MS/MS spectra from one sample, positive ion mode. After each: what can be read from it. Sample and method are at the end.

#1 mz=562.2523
56.0504:100 (C3H6N+), 70.0659:31 (C4H8N+), 72.0816:17 (C4H10N+), 86.0972:7 (C5H12N+), 97.0288:5 (C5H5O2+), 110.0719:8 (C5H8N3+), 120.0483:15 (C4H10NOS+), 138.0553:6 (C7H8NO2+), 171.1134:36 (C8H15N2O2+), 245.1143:79 (C10H17N2O5+), 254.1504:9 (C12H20N3O3+), 318.1490:13 (C13H24N3O4S+), 328.1537:10 (C16H24O7+•), 374.1404:8 (C15H24N3O6S+), 392.1515:7, 400.2209:11 (C17H30N5O6+), 498.2596:10 (C22H36N5O8+ (loss of CH4OS)), 544.2525:9
C23H40N5O9S+; most likely C23H39N5O9S as [M+H]+. No structure assigned. Observed at 335 s.

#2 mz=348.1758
70.0660:19 (C4H8N+), 72.0816:10 (C4H10N+), 84.0817:8 (C5H10N+), 86.0972:50 (C5H12N+), 102.0556:11 (C4H8NO2+), 110.0721:8 (C5H8N3+), 128.0712:14 (C6H10NO2+), 130.0868:33 (C6H12NO2+), 144.1024:16 (C7H14NO2+), 148.0608:16 (C5H10NO4+), 173.1290:100 (C8H17N2O2+), 187.1444:15 (C9H19N2O2+), 201.1241:12 (C9H17N2O3+), 215.1399:7 (C10H19N2O3+), 231.1351:7 (C10H19N2O4+), 235.0936:8 (C8H15N2O6+), 302.1606:19, 330.1177:9
C14H26N3O7+; most likely C14H25N3O7 as [M+H]+. No structure assigned. Observed at 331 s.

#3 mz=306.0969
70.0660:53 (C4H8N+), 72.0816:24 (C4H10N+), 81.0343:23 (C5H5O+), 86.0971:21, 97.0291:22 (C5H5O2+), 109.0292:19 (C6H5O2+), 110.0718:34, 111.0446:100 (C6H7O2+), 121.0653:36 (C8H9O+), 152.0709:25 (C8H10NO2+), 162.1046:21 (C11H14O+•), 173.0602:41 (C11H9O2+), 191.0700:25, 195.1133:53, 196.0972:78, 288.0883:23 (C15H14NO5+ (loss of H2O)), 288.1228:39, 306.1003:72 (precursor)
Ion formula C15H16NO6+; adduct and structure open. Observed at 332 s.

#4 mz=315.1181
70.0659:23 (C4H8N+), 72.0815:11 (C4H10N+), 81.0342:16 (C5H5O+), 86.0971:16 (C5H12N+), 97.0291:13 (C5H5O2+), 127.0396:17 (C6H7O3+), 130.0503:29 (C5H8NO3+), 140.0710:49 (C7H10NO2+), 142.0503:44 (C6H8NO3+), 154.0500:17 (C7H8NO3+), 154.0866:100 (C8H12NO2+), 164.0710:15 (C9H10NO2+), 164.1072:34 (C10H14NO+), 192.0658:28 (C10H10NO3+), 238.0716:75 (C11H12NO5+ (loss of C2H7NO2)), 267.1345:55, 297.1102:23 (C13H17N2O6+ (loss of H2O)), 297.1467:19
C13H19N2O7+; most likely C13H18N2O7 as [M+H]+. No structure assigned. Observed at 333 s.

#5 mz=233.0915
60.0452:4 (C2H6NO+), 70.0659:7 (C4H8N+), 72.0816:5, 81.0342:9 (C5H5O+), 84.0816:2, 86.0972:10, 97.0291:3 (C5H5O2+), 100.0764:3, 101.1162:3, 106.0506:9 (C3H8NO3+), 176.0925:7, 177.0958:11, 187.0880:7 (C11H11N2O+ (loss of CH2O2)), 188.0712:3 (C11H10NO2+ (loss of CH3NO)), 188.1283:4, 215.0823:19 (C12H11N2O2+ (loss of H2O)), 215.1478:15, 233.0930:100 (precursor)
Ion formula C12H13N2O3+; adduct and structure open. Observed at 333 s.

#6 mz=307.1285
70.0659:9 (C4H8N+), 72.0815:5 (C4H10N+), 81.0343:5 (C5H5O+), 84.0816:4 (C5H10N+), 85.0290:6 (C4H5O2+), 86.0973:4 (C5H12N+), 97.0291:7 (C5H5O2+), 110.0715:6, 115.0394:3 (C5H7O3+), 127.0398:5 (C6H7O3+), 128.0431:3, 156.0777:3, 213.0869:4 (C9H13N2O4+ (loss of C6H6O)), 262.1199:4, 289.0829:5, 289.1197:10 (C15H17N2O4+ (loss of H2O)), 290.1049:5, 307.1311:100 (precursor)
Ion formula C15H19N2O5+; adduct and structure open. Observed at 337 s.

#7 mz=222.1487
204.1387:100 (C13H18NO+ (loss of H2O)), 205.0978:3, 205.1423:5, 222.1498:36 (precursor)
Ion formula C13H20NO2+; adduct and structure open. Observed at 333 s.

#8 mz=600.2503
70.0660:80 (C4H8N+), 84.0450:5 (C4H6NO+), 85.0293:6 (C4H5O2+), 102.0556:13 (C4H8NO2+), 148.0608:26 (C5H10NO4+), 181.0974:10 (C9H13N2O2+), 199.1083:45 (C9H15N2O3+), 209.0928:24 (C10H13N2O3+), 227.1034:100 (C10H15N2O4+), 245.1140:81 (C10H17N2O5+), 258.1353:7, 259.0934:8 (C10H15N2O6+), 276.1451:9 (C12H22NO6+), 328.1512:6 (C14H22N3O6+), 338.1341:5, 356.1457:46 (C15H22N3O7+), 374.1562:10 (C15H24N3O8+), 438.1389:10
C25H38N5O12+; most likely C25H37N5O12 as [M+H]+. No structure assigned. Likely class: Polypeptides. Observed at 328 s.

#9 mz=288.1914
55.0551:4, 70.0660:6 (C4H8N+), 72.0816:100 (C4H10N+), 86.0973:5 (C5H12N+), 88.0401:4, 101.0604:6 (C5H9O2+), 125.0240:6 (C6H5O3+), 133.0324:3, 136.0762:5 (C8H10NO+), 142.0503:14 (C6H8NO3+), 142.0867:3, 144.1023:9 (C7H14NO2+), 171.1497:90 (C9H19N2O+), 172.1533:4, 189.1240:17 (C8H17N2O3+ (loss of C5H9NO)), 199.1446:15 (C10H19N2O2+ (loss of C3H7NO2)), 208.1087:4, 242.0813:7
C13H26N3O4+; most likely C13H25N3O4 as [M+H]+. No structure assigned. Observed at 331 s.

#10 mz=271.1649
70.0660:13 (C4H8N+), 72.0817:11 (C4H10N+), 84.0815:9 (C5H10N+), 86.0972:22 (C5H12N+), 98.0607:10 (C5H8NO+), 126.0919:63 (C7H12NO+), 130.0505:10 (C5H8NO3+), 132.1023:12 (C6H14NO2+), 141.0188:20 (C6H5O4+), 173.0928:9 (C7H13N2O3+ (loss of C6H10O)), 193.0976:11 (C10H13N2O2+ (loss of C3H10O2)), 194.0818:13 (C10H12NO3+ (loss of C3H11NO)), 225.1602:20 (C12H21N2O2+ (loss of CH2O2)), 235.1084:9, 253.1212:15, 253.1553:8 (C13H21N2O3+ (loss of H2O)), 254.1024:20, 271.1660:100 (precursor)
Ion formula C13H23N2O4+; adduct and structure open. Likely class: Carboxylic acids and derivatives. Observed at 338 s.

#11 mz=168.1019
69.0343:1 (C4H5O+ (loss of C5H9NO)), 73.0656:1 (C4H9O+ (loss of C5H5NO)), 101.0603:1 (C5H9O2+ (loss of C4H5N)), 122.0606:1 (C7H8NO+ (loss of C2H6O)), 126.0554:1 (C6H8NO2+ (loss of C3H6)), 140.0353:1, 140.0710:10 (C7H10NO2+ (loss of C2H4)), 150.0554:9, 150.0917:9 (C9H12NO+ (loss of H2O)), 168.1021:100 (precursor)
Ion formula C9H14NO2+; adduct and structure open. Observed at 327 s.
Ranked candidates for C9H13NO2 [M+H]+: 24% 4-(3-hydroxypropylamino)phenol, OCCCNc1ccc(O)cc1; 13% pyrithyldione, CCC1(CC)C(=O)C=CN=C1O; 63% something else

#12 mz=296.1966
70.0659:7 (C4H8N+), 84.0817:5 (C5H10N+), 110.0718:3 (C5H8N3+), 125.0715:4 (C6H9N2O+), 150.0919:7 (C9H12NO+), 151.0956:7, 152.0573:6, 154.0867:3 (C8H12NO2+), 179.0656:3, 181.0978:6 (C9H13N2O2+), 209.1292:70 (C11H17N2O2+ (loss of C4H9NO)), 210.1325:3, 222.1434:5, 232.1096:5, 250.1640:3, 278.1127:12, 278.1875:8 (C15H24N3O2+ (loss of H2O)), 296.1985:100 (precursor)
Formula C15H25N3O3 ([M+H]+), rings plus double bonds: 5. No structure assigned. Observed at 332 s.

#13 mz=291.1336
91.0549:32 (C7H7+), 97.0290:75 (C5H5O2+), 100.0763:61 (C5H10NO+), 112.0399:19 (C5H6NO2+), 120.0812:25 (C8H10N+), 130.0655:12 (C9H8N+), 137.0601:30 (C8H9O2+), 138.0553:100 (C7H8NO2+), 143.0581:66, 146.0815:83 (C6H12NO3+), 198.0918:30 (C13H12NO+ (loss of C2H7NO3)), 202.0867:20 (C12H12NO2+ (loss of C3H7NO2)), 205.0739:35 (C11H11NO3+•), 228.1025:15 (C14H14NO2+ (loss of CH5NO2)), 244.0975:34 (C14H14NO3+ (loss of CH5NO)), 245.1503:33, 246.1130:77 (C14H16NO3+ (loss of CH3NO)), 291.1357:25 (precursor)
Ion formula C15H19N2O4+; adduct and structure open. May be an in-source fragment. Observed at 338 s.

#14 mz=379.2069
70.0659:17 (C4H8N+), 72.0816:35 (C4H10N+), 86.0971:10 (C5H12N+), 110.0718:15, 122.0606:16 (C7H8NO+), 150.0918:11 (C9H12NO+), 154.0867:10 (C8H12NO2+), 182.1181:18 (C10H16NO2+), 196.0969:10 (C10H14NO3+), 216.1234:22 (C10H18NO4+), 217.1554:19 (C10H21N2O3+), 236.1043:11 (C13H16O4+•), 295.1662:100 (C15H23N2O4+ (loss of CH8O4)), 325.1770:27 (C16H25N2O5+ (loss of 3 H2O)), 331.1300:21, 343.1875:35 (C16H27N2O6+ (loss of 2 H2O)), 361.1488:20, 362.1268:17
C16H31N2O8+; most likely C16H30N2O8 as [M+H]+. No structure assigned. Observed at 327 s.

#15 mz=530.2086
60.0453:45 (C2H6NO+), 70.0660:78 (C4H8N+), 97.0290:18 (C5H5O2+), 102.0554:17 (C4H8NO2+), 129.0661:31 (C5H9N2O2+), 147.0769:78 (C5H11N2O3+), 148.0610:90 (C5H10NO4+), 157.0615:26 (C6H9N2O3+), 175.0722:61 (C6H11N2O4+), 181.0978:58 (C9H13N2O2+), 199.0718:19 (C8H11N2O4+), 209.0928:100 (C10H13N2O3+), 217.0828:20 (C8H13N2O5+), 235.0932:69 (C8H15N2O6+), 245.1135:17 (C10H17N2O5+), 266.0886:21, 286.1048:21 (C11H16N3O6+), 304.1147:22 (C11H18N3O7+)
C21H32N5O11+; most likely C21H31N5O11 as [M+H]+. No structure assigned. Likely class: Polypeptides. Observed at 332 s.

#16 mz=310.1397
70.0659:8 (C4H8N+), 96.0451:4 (C5H6NO+), 114.0556:2, 116.0710:2, 126.0555:4 (C6H8NO2+), 130.0866:10 (C6H12NO2+), 136.0397:12 (C7H6NO2+), 148.0761:4 (C9H10NO+), 154.0868:3, 207.1133:74 (C11H15N2O2+), 213.1239:18 (C10H17N2O3+ (loss of C4H3NO2)), 215.1031:12 (C9H15N2O4+ (loss of C5H5NO)), 235.1080:3 (C12H15N2O3+ (loss of C2H5NO2)), 253.1185:3 (C12H17N2O4+ (loss of C2H3NO)), 264.1295:4, 292.1219:4, 310.1406:100 (precursor)
Ion formula C14H20N3O5+; adduct and structure open. Observed at 328 s.

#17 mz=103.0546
51.0239:1 (C4H3+ (loss of C4H4)), 53.0394:13 (C4H5+ (loss of C4H2)), 77.0393:8 (C6H5+ (loss of C2H2)), 81.0342:1, 95.0498:11, 103.0549:100 (precursor)
Ion formula C8H7+; adduct and structure open. Observed at 336 s.

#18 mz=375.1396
70.0660:33 (C4H8N+), 72.0816:64 (C4H10N+), 84.0452:21 (C4H6NO+), 86.0972:100 (C5H12N+), 97.0291:44 (C5H5O2+), 102.0557:21 (C4H8NO2+), 111.0447:33 (C6H7O2+), 130.0870:20 (C6H12NO2+), 144.1025:22 (C7H14NO2+), 171.1134:23 (C8H15N2O2+), 187.0719:71 (C7H11N2O4+), 196.0972:21 (C10H14NO3+), 213.0882:25 (C9H13N2O4+), 213.1237:22 (C10H17N2O3+), 262.1045:21, 291.1347:34, 339.1591:27, 357.1248:26
Tentative composition C15H23N2O9+. Observed at 328 s.

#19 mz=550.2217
70.0660:17 (C4H8N+), 72.0817:6 (C4H10N+), 73.0292:6 (C3H5O2+), 84.0452:15 (C4H6NO+), 84.0815:7 (C5H10N+), 97.0290:11 (C5H5O2+), 98.0607:6 (C5H8NO+), 110.0718:25 (C5H8N3+), 116.0711:6 (C5H10NO2+), 126.0554:45 (C6H8NO2+), 138.0554:100 (C7H8NO2+), 144.0659:19 (C6H10NO3+), 168.0660:46 (C8H10NO3+), 186.0764:35 (C8H12NO4+), 204.0870:44 (C8H14NO5+), 370.1493:8, 407.1672:10 (C16H27N2O10+), 532.2114:9
Ion formula C22H36N3O13+; adduct and structure open. Likely class: Organooxygen compounds. Observed at 329 s.
Ranked candidates: 30% (NAG)(NAM)-A, CC(=O)NC1C(OC2C(CO)OC(O)C(NC(C)=O)C2OC(C)C(=O)NC(C)C(=O)O)OC(CO)C(O)C1O as [M+H-H2O]+; 10% (NAG)(anNAM)-A, CC(=O)NC1C(OC2C3COC(O3)C(NC(C)=O)C2OC(C)C(=O)NC(C)C(=O)O)OC(CO)C(O)C1O as [M+H]+; 60% something else

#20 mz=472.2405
70.0659:30 (C4H8N+), 72.0816:11 (C4H10N+), 85.0292:11 (C4H5O2+), 120.0813:11 (C8H10N+), 127.0871:26 (C6H11N2O+), 143.1184:8 (C7H15N2O+), 155.0820:62 (C7H11N2O2+), 166.0869:19 (C9H12NO2+), 171.1135:10 (C8H15N2O2+), 178.0869:9 (C10H12NO2+), 227.1033:10 (C10H15N2O4+), 244.0980:12 (C14H14NO3+), 245.1139:100 (C10H17N2O5+), 264.1236:20 (C14H18NO4+), 284.1251:9 (C12H18N3O5+), 292.1189:39 (C15H18NO5+), 302.1358:57 (C12H20N3O6+), 310.1295:43 (C15H20NO6+)
C20H34N5O8+; most likely C20H33N5O8 as [M+H]+. No structure assigned. Likely class: Polypeptides. Observed at 336 s.
Ranked candidates for C20H33N5O8 [M+H]+: 10% CC(NC(=O)C(N)C(C)C)C(=O)NCC(=O)N1CCCC1C(=O)NC(CCC(=O)O)C(=O)O (in silico); 90% something else

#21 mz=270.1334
70.0659:30 (C4H8N+), 74.0608:18 (C3H8NO+), 84.0452:24 (C4H6NO+), 97.0291:34 (C5H5O2+), 98.0607:48 (C5H8NO+), 114.0556:22 (C5H8NO2+), 116.0712:23 (C5H10NO2+), 126.0555:41 (C6H8NO2+), 130.0503:84 (C5H8NO3+), 137.0601:36 (C8H9O2+), 141.0186:39 (C6H5O4+), 153.0550:20 (C8H9O3+), 163.0757:89 (C10H11O2+), 212.1115:60, 224.0909:28, 252.0874:73, 252.1235:100 (C13H18NO4+ (loss of H2O)), 270.1347:80 (precursor)
Tentative composition C13H20NO5+. Observed at 337 s.

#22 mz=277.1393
70.0659:10 (C4H8N+), 72.0815:8 (C4H10N+), 84.0451:5 (C4H6NO+), 86.0608:21 (C4H8NO+), 86.0971:22 (C5H12N+), 102.0555:5 (C4H8NO2+), 110.0718:5, 132.0659:100 (C5H10NO3+), 144.1022:12 (C7H14NO2+), 156.0771:5, 174.1128:7 (C8H16NO3+), 185.1290:8 (C9H17N2O2+ (loss of C2H4O4)), 187.1084:5 (C8H15N2O3+ (loss of C3H6O3)), 213.1231:6, 231.1347:51 (C10H19N2O4+ (loss of CH2O2)), 232.0833:38 (C9H14NO6+ (loss of C2H7N)), 259.1353:5, 260.0780:31
C11H21N2O6+; most likely C11H20N2O6 as [M+H]+. No structure assigned. Likely class: Carboxylic acids and derivatives. Observed at 329 s.

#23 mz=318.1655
72.0816:24 (C4H10N+), 86.0971:100 (C5H12N+), 102.0556:4, 132.1024:3, 144.1023:16 (C7H14NO2+), 148.0609:7 (C5H10NO4+), 157.1340:5 (C8H17N2O+), 171.1134:3, 173.0926:6 (C7H13N2O3+), 185.1654:56 (C10H21N2O+), 187.0744:3, 205.0827:11 (C7H13N2O5+), 205.1178:5, 210.1133:9 (C11H16NO3+), 213.1604:7 (C11H21N2O2+), 223.0606:6, 258.1141:3, 272.1501:6
C13H24N3O6+; most likely C13H23N3O6 as [M+H]+. No structure assigned. Likely class: Polypeptides. Observed at 334 s.

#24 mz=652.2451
70.0660:10 (C4H8N+), 84.0813:4 (C5H10N+), 85.0292:18 (C4H5O2+), 97.0290:9 (C5H5O2+), 110.0718:13, 120.0811:9 (C8H10N+), 126.0554:4 (C6H8NO2+), 127.0395:10 (C6H7O3+), 145.0497:7 (C6H9O4+), 166.0868:19 (C9H12NO2+), 178.0872:10 (C10H12NO2+), 244.0978:15 (C14H14NO3+), 264.1239:21 (C14H18NO4+), 282.1346:5 (C14H20NO5+), 292.1187:50 (C15H18NO5+), 310.1295:100 (C15H20NO6+), 472.1797:6, 652.2507:12 (precursor)
C27H42NO17+; most likely C27H41NO17 as [M+H]+. No structure assigned. Observed at 334 s.

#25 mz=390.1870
70.0659:10 (C4H8N+), 72.0816:16 (C4H10N+), 85.0292:12 (C4H5O2+), 86.0972:46 (C5H12N+), 87.1003:9, 122.0241:13 (C6H4NO2+), 130.0867:100 (C6H12NO2+), 151.0869:21 (C8H11N2O+), 158.1180:11 (C8H16NO2+), 193.0976:20 (C10H13N2O2+), 196.0610:9 (C9H10NO4+), 211.1082:19 (C10H15N2O3+), 214.0714:12 (C9H12NO5+), 215.1396:14 (C10H19N2O3+), 229.1195:54 (C10H17N2O4+), 229.1560:20 (C11H21N2O3+), 259.0897:9, 390.1884:10 (precursor)
Tentative composition C16H28N3O8+. Observed at 330 s.

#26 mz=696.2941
70.0660:8 (C4H8N+), 84.0451:17 (C4H6NO+), 85.0291:7 (C4H5O2+), 97.0293:9 (C5H5O2+), 102.0556:41 (C4H8NO2+), 110.0718:7 (C5H8N3+), 116.0715:10 (C5H10NO2+), 126.0555:70 (C6H8NO2+), 129.0663:17 (C5H9N2O2+), 138.0554:100 (C7H8NO2+), 144.0660:52 (C6H10NO3+), 147.0768:17 (C5H11N2O3+), 168.0661:53 (C8H10NO3+), 186.0765:58 (C8H12NO4+), 204.0872:87 (C8H14NO5+), 273.1090:26 (C11H17N2O6+), 301.1407:30 (C13H21N2O6+), 329.1360:20 (C14H21N2O7+)
Ion formula C27H46N5O16+; adduct and structure open. Likely class: Saccharolipids. Observed at 328 s.

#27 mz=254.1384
70.0659:11 (C4H8N+), 86.0608:10 (C4H8NO+), 87.0686:7, 88.0764:52 (C4H10NO+), 98.0606:11 (C5H8NO+), 100.0763:6 (C5H10NO+), 113.0602:15 (C6H9O2+), 124.0762:5 (C7H10NO+), 125.0602:33 (C7H9O2+), 130.0866:6 (C6H12NO2+), 152.0709:9 (C8H10NO2+), 166.0867:28 (C9H12NO2+ (loss of C4H8O2)), 167.0708:19 (C9H11O3+ (loss of C4H9NO)), 176.1075:19 (C11H14NO+ (loss of C2H6O3)), 218.1183:10 (C13H16NO2+ (loss of 2 H2O)), 236.0933:11, 236.1294:13 (C13H18NO3+ (loss of H2O)), 254.1400:100 (precursor)
C13H20NO4+; most likely C13H19NO4 as [M+H]+. No structure assigned. Observed at 330 s.

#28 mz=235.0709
70.0659:4, 72.0815:5, 74.0608:4, 81.0342:4 (C5H5O+), 86.0973:4, 109.0291:8 (C6H5O2+), 122.0606:5 (C7H8NO+), 136.0762:10 (C8H10NO+ (loss of C3HNO3)), 146.0606:3, 161.0717:11 (C9H9N2O+ (loss of C2H2O3)), 173.0715:16 (C10H9N2O+ (loss of CH2O3)), 174.0918:4, 189.0664:55 (C10H9N2O2+ (loss of CH2O2)), 200.0713:13, 217.0615:100 (C11H9N2O3+ (loss of H2O)), 217.0988:8, 218.0832:12, 235.0729:13 (precursor)
C11H11N2O4+; most likely C11H10N2O4 as [M+H]+. No structure assigned. Observed at 336 s.

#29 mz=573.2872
60.0453:9 (C2H6NO+), 70.0660:95 (C4H8N+), 86.0971:13 (C5H12N+), 105.0666:11 (C3H9N2O2+), 110.0721:11 (C5H8N3+), 147.0771:38 (C5H11N2O3+), 183.1498:100 (C10H19N2O+), 199.0718:8 (C8H11N2O4+), 211.1449:41 (C11H19N2O2+), 216.0985:60 (C8H14N3O4+), 258.1099:17 (C10H16N3O5+), 259.0935:16 (C10H15N2O6+), 298.1772:24 (C14H24N3O4+), 310.1298:14 (C15H20NO6+), 311.1336:16, 346.1246:16 (C11H18N6O7+•), 363.1529:17 (C13H23N4O8+), 555.2186:9
C24H41N6O10+; most likely C24H40N6O10 as [M+H]+. No structure assigned. Likely class: Polypeptides. Observed at 336 s.

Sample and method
Source given for the study: cereal vinegar sediment (food)
Acquired on: Q Exactive HF-X
Study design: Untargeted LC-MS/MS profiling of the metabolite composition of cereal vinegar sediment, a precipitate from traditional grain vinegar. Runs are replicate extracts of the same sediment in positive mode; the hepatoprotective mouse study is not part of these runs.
Method: positive mode, HSS T3, Q Exactive HF-X
Extract: 80% methanol
Material: cereal vinegar sediment
Study: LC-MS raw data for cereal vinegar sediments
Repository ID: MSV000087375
